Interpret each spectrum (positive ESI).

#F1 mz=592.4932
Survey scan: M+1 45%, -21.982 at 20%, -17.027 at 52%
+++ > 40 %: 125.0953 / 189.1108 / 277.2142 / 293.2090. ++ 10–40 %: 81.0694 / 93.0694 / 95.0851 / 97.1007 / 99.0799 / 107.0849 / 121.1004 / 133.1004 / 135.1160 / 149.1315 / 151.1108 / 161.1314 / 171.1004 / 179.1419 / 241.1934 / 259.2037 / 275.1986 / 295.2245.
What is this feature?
Tentative composition C36H66NO5+. RT = 10.0 min Collision energy 27.
Fragment ions: 81.0694 = C6H9+; 93.0694 = C7H9+; 95.0851 = C7H11+; 97.1007 = C7H13+; 99.0799 = C6H11O+; 107.0849 = C8H11+; 121.1004 = C9H13+; 125.0953 = C8H13O+; 133.1004 = C10H13+; 135.1160 = C10H15+; 149.1315 = C11H17+; 151.1108 = C10H15O+; 161.1314 = C12H17+; 171.1004 = C9H15O3+; 179.1419 = C12H19O+; 189.1108 = C9H17O4+; 241.1934 = C18H25+; 259.2037 = C18H27O+; 275.1986 = C18H27O2+; 277.2142 = C18H29O2+; 293.2090 = C18H29O3+; 295.2245 = C18H31O3+

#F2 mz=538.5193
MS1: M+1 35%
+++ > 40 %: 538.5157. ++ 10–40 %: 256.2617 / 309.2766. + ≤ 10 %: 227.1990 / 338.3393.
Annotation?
Ion formula C34H68NO3+; adduct and structure open. RT = 10.0 min Collision energy 27.
Fragment ions: 227.1990 = C14H27O2+; 256.2617 = C16H34NO+; 309.2766 = C20H37O2+; 338.3393 = C22H44NO+; 538.5157 = C34H68NO3+ (precursor)
Possible structures for C34H67NO3 [M+H]+ (probability): CCCCCCCCC=CCCCCCCCC(=O)OCCN(CCO)CCCCCCCCCCCC (in silico), p=0.13; other, p=0.87

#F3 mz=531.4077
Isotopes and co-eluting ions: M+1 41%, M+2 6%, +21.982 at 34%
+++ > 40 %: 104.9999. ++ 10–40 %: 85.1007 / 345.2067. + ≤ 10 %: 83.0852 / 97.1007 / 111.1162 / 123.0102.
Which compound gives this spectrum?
Likely formula C30H58O5S ([M+H]+, ion C30H59O5S+). Class: Carboxylic acids and derivatives. RT = 10.1 min Collision energy 27.
Fragment ions: 83.0852 = C6H11+; 85.1007 = C6H13+; 97.1007 = C7H13+; 104.9999 = C3H5O2S+; 111.1162 = C8H15+; 123.0102 = C3H7O3S+; 345.2067 = C18H33O4S+
Possible structures for C30H58O5S [M+H]+ (probability): Didodecyl 3,3'-sulphinylbispropionate, CCCCCCCCCCCCOC(=O)CC[S+]([O-])CCC(=O)OCCCCCCCCCCCC, p=0.44; CCCCCCCCCCCCOC(=O)CCSCCC(=O)OCCCCCCC(O)CCCCC, p=0.04; CCCCCCCCCCCCOC(=O)CCSCC(O)C(=O)OCCCCCCCCCCCC, p=0.03; CCCCCCCCCCCCOC(=O)CCSCCC(=O)OCCCCCCCCCCCCO (in silico), p=0.03; other, p=0.46

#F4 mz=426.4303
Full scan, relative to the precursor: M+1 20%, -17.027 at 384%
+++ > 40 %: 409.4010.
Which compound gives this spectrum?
Ion formula C27H56NO2+; adduct and structure open. RT = 10.1 min Collision energy 27.
Fragment ions: 409.4010 = C27H53O2+ (NH3 lost)

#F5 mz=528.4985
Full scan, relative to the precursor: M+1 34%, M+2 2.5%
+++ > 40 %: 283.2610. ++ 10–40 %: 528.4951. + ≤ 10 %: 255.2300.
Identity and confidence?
Ion formula C32H66NO4+; adduct and structure open. Class: Fatty Acyls. RT = 10.1 min Collision energy 27.
Fragment ions: 255.2300 = C16H31O2+; 283.2610 = C18H35O2+; 528.4951 = C32H66NO4+ (precursor)

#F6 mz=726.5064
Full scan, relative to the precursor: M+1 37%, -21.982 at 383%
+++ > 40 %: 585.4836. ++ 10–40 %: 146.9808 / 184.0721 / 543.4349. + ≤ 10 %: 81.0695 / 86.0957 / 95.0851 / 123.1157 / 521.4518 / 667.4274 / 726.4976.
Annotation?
Ion formula C40H73NO8P+; adduct and structure open. Class: Glycerophospholipids. RT = 10.1 min Collision energy 27.
Fragment ions: 81.0695 = C6H9+; 86.0957 = C5H12N+; 95.0851 = C7H11+; 123.1157 = C9H15+; 184.0721 = C5H15NO4P+; 521.4518 = C33H61O4+; 585.4836 = C38H65O4+; 667.4274 = C37H64O8P+ (C3H9N lost); 726.4976 = C40H73NO8P+ (precursor)

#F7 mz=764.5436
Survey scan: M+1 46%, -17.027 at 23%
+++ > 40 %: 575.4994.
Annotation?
Lipid: PG 34:2 (C40H75O10P, [M+NH4]+). RT = 10.1 min Collision energy 27.
Fragment ions: 575.4994 = C37H67O4+

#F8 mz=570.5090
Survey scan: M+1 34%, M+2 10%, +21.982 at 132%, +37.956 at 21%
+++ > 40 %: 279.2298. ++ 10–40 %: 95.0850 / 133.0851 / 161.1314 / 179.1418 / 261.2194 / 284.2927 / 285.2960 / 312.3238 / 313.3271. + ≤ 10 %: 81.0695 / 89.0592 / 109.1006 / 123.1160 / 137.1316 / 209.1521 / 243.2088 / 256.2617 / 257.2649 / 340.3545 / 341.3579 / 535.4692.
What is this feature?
Ion formula C34H68NO5+; adduct and structure open. RT = 10.1 min Collision energy 27.
Fragment ions: 81.0695 = C6H9+; 95.0850 = C7H11+; 109.1006 = C8H13+; 123.1160 = C9H15+; 137.1316 = C10H17+; 161.1314 = C12H17+; 179.1418 = C12H19O+; 209.1521 = C13H21O2+; 243.2088 = C18H27+; 256.2617 = C16H34NO+; 261.2194 = C18H29O+; 279.2298 = C18H31O2+; 284.2927 = C18H38NO+; 312.3238 = C20H42NO+; 340.3545 = C22H46NO+; 535.4692 = C34H63O4+ (H2O + NH3 lost)

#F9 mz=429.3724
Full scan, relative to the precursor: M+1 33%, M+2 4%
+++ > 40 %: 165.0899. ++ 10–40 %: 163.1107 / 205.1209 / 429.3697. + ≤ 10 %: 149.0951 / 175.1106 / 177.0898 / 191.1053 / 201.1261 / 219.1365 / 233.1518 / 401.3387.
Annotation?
Ion formula C29H49O2+; adduct and structure open. Class: Prenol lipids. RT = 10.2 min Collision energy 27.
Fragment ions: 149.0951 = C10H13O+; 163.1107 = C11H15O+; 165.0899 = C10H13O2+; 175.1106 = C12H15O+; 177.0898 = C11H13O2+; 191.1053 = C12H15O2+; 201.1261 = C14H17O+; 205.1209 = C13H17O2+; 219.1365 = C14H19O2+; 233.1518 = C15H21O2+; 401.3387 = C27H45O2+ (C2H4 lost); 429.3697 = C29H49O2+ (precursor)

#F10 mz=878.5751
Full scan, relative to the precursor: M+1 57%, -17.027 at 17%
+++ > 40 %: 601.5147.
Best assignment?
Level 3: PI 36:3 | C45H81O13P | [M+NH4]+. Only the total of carbons and double bonds is known. RT = 10.2 min Collision energy 27.
Fragment ions: 601.5147 = C39H69O4+

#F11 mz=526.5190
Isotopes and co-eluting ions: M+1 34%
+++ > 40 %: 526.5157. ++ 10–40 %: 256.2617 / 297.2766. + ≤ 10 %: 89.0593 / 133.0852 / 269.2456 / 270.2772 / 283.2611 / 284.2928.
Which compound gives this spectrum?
Tentative composition C33H68NO3+. RT = 10.2 min Collision energy 27.
Fragment ions: 256.2617 = C16H34NO+; 269.2456 = C17H33O2+; 270.2772 = C17H36NO+; 283.2611 = C18H35O2+; 284.2928 = C18H38NO+; 297.2766 = C19H37O2+; 526.5157 = C33H68NO3+ (precursor)

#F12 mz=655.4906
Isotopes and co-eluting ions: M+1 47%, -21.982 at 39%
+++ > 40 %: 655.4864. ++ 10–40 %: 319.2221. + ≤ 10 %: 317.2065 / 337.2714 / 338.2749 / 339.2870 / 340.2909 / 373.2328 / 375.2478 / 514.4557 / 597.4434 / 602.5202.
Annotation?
Likely formula C39H68O6 ([M+Na]+, ion C39H68NaO6+). RT = 10.3 min Collision energy 27.
Fragment ions: 317.2065 = C18H30NaO3+; 319.2221 = C18H32NaO3+; 337.2714 = C21H37O3+; 339.2870 = C21H39O3+; 373.2328 = C21H34NaO4+; 375.2478 = C21H36NaO4+; 597.4434 = C36H62NaO5+ (C3H6O lost); 655.4864 = C39H68NaO6+ (precursor)

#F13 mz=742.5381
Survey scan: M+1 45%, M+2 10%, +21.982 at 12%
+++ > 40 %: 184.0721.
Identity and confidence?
Likely formula C41H76NO8P ([M+H]+, ion C41H77NO8P+). RT = 10.3 min Collision energy 27.
Fragment ions: 184.0721 = C5H15NO4P+

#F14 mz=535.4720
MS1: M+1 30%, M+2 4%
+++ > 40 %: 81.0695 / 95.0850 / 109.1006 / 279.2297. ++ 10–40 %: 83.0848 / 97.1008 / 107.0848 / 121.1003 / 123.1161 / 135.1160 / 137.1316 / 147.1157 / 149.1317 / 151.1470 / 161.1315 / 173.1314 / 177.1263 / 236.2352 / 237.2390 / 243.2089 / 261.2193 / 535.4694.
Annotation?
Ion formula C34H63O4+; adduct and structure open. RT = 10.3 min Collision energy 27.
Fragment ions: 81.0695 = C6H9+; 83.0848 = C6H11+; 95.0850 = C7H11+; 97.1008 = C7H13+; 107.0848 = C8H11+; 109.1006 = C8H13+; 121.1003 = C9H13+; 123.1161 = C9H15+; 135.1160 = C10H15+; 137.1316 = C10H17+; 147.1157 = C11H15+; 149.1317 = C11H17+; 151.1470 = C11H19+; 161.1315 = C12H17+; 173.1314 = C13H17+; 177.1263 = C12H17O+; 243.2089 = C18H27+; 261.2193 = C18H29O+; 279.2297 = C18H31O2+; 535.4694 = C34H63O4+ (precursor)

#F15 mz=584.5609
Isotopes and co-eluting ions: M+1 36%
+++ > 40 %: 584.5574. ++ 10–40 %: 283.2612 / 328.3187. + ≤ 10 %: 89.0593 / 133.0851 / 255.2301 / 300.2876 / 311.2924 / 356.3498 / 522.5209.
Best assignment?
Tentative composition C36H74NO4+. RT = 10.4 min Collision energy 27.
Fragment ions: 255.2301 = C16H31O2+; 283.2612 = C18H35O2+; 300.2876 = C18H38NO2+; 311.2924 = C20H39O2+; 328.3187 = C20H42NO2+; 356.3498 = C22H46NO2+; 522.5209 = C34H68NO2+ (C2H6O2 lost); 584.5574 = C36H74NO4+ (precursor)

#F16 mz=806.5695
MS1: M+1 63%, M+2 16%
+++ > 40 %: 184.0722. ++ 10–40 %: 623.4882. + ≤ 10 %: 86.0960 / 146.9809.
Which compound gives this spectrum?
Likely formula C46H80NO8P ([M+H]+, ion C46H81NO8P+). Class: Glycerophospholipids. RT = 10.4 min Collision energy 27.
Fragment ions: 86.0960 = C5H12N+; 184.0722 = C5H15NO4P+; 623.4882 = C40H65NO4+•

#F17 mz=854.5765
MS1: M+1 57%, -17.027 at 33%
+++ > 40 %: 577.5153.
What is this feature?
Level 3: PI 34:1 | C43H81O13P | [M+NH4]+. Only the total of carbons and double bonds is known. RT = 10.5 min Collision energy 27.
Fragment ions: 577.5153 = C37H69O4+

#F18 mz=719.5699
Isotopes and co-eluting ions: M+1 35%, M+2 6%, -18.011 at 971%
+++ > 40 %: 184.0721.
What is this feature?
Likely formula C39H79N2O7P ([M+H]+, ion C39H80N2O7P+). RT = 10.6 min Collision energy 27.
Fragment ions: 184.0721 = C5H15NO4P+

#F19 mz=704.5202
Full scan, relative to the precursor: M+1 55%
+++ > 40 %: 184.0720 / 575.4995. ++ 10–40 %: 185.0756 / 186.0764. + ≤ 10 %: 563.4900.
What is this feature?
PC 30:1, C38H74NO8P, [M+H]+; phosphatidylcholine by its class-specific fragments. RT = 10.7 min Collision energy 27.
Fragment ions: 184.0720 = C5H15NO4P+; 575.4995 = C37H67O4+

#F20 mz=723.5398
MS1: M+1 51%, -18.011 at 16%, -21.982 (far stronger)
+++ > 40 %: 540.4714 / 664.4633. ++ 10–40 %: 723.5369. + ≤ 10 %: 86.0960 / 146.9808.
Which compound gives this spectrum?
[M+Na]+ of SM 34:2;O2, C39H77N2O6P. RT = 10.7 min Collision energy 27.
Fragment ions: 86.0960 = C5H12N+; 146.9808 = C2H5NaO4P+; 540.4714 = C34H63NNaO2+; 664.4633 = C36H68NNaO6P+ (C3H9N lost); 723.5369 = C39H77N2NaO6P+ (precursor)

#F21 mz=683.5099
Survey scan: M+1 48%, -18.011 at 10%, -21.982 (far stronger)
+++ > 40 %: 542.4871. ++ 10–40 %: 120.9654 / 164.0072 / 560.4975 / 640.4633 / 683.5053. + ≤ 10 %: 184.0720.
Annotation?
Ion formula C36H73N2NaO6P+; adduct and structure open. Class: Organic phosphoric acids and derivatives. RT = 10.7 min Collision energy 27.
Fragment ions: 164.0072 = C2H8NNaO4P+; 542.4871 = C34H65NNaO2+; 560.4975 = C34H67NNaO3+; 640.4633 = C34H68NNaO6P+ (C2H5N lost); 683.5053 = C36H73N2NaO6P+ (precursor)

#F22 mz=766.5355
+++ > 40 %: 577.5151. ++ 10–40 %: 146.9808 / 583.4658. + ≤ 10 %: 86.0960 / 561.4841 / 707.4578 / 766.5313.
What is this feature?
Likely formula C41H78NO8P ([M+Na]+, ion C41H78NNaO8P+). Class: Glycerophospholipids. RT = 10.8 min Collision energy 27.
Fragment ions: 86.0960 = C5H12N+; 146.9808 = C2H5NaO4P+; 707.4578 = C38H69NaO8P+ (C3H9N lost); 766.5313 = C41H78NNaO8P+ (precursor)

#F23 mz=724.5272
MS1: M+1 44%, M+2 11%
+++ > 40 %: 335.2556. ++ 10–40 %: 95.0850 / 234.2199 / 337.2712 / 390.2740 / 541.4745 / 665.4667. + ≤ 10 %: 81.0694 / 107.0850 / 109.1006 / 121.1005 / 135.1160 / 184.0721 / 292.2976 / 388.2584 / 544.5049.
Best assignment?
Likely formula C41H74NO7P ([M+H]+, ion C41H75NO7P+). Class: Glycerophospholipids. RT = 10.9 min Collision energy 27.
Fragment ions: 81.0694 = C6H9+; 95.0850 = C7H11+; 107.0850 = C8H11+; 109.1006 = C8H13+; 121.1005 = C9H13+; 135.1160 = C10H15+; 184.0721 = C5H15NO4P+; 234.2199 = C16H28N+; 292.2976 = C20H38N+; 335.2556 = C21H35O3+; 337.2712 = C21H37O3+; 388.2584 = C20H39NO4P+; 390.2740 = C20H41NO4P+; 541.4745 = C40H61+; 544.5049 = C36H66NO2+

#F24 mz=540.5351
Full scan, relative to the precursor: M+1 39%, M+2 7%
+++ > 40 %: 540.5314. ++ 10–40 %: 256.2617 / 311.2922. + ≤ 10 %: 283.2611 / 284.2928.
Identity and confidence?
Ion formula C34H70NO3+; adduct and structure open. RT = 10.9 min Collision energy 27.
Fragment ions: 256.2617 = C16H34NO+; 283.2611 = C18H35O2+; 284.2928 = C18H38NO+; 311.2922 = C20H39O2+; 540.5314 = C34H70NO3+ (precursor)

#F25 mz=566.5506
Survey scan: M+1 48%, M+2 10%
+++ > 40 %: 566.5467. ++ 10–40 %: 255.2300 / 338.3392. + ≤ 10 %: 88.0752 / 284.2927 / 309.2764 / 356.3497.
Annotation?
Tentative composition C36H72NO3+. RT = 10.9 min Collision energy 27.
Fragment ions: 88.0752 = C4H10NO+; 255.2300 = C16H31O2+; 284.2927 = C18H38NO+; 309.2764 = C20H37O2+; 338.3392 = C22H44NO+; 356.3497 = C22H46NO2+; 566.5467 = C36H72NO3+ (precursor)

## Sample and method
Species: Helicoverpa armigera
MS platform: Thermo Fusion Tribrid Orbitrap
Medium: artificial diet
Material: whole larvae
Method: positive mode
Treatment: artificial diet (control)
Time: late response (48 h)
Run details: sample source: Late
Data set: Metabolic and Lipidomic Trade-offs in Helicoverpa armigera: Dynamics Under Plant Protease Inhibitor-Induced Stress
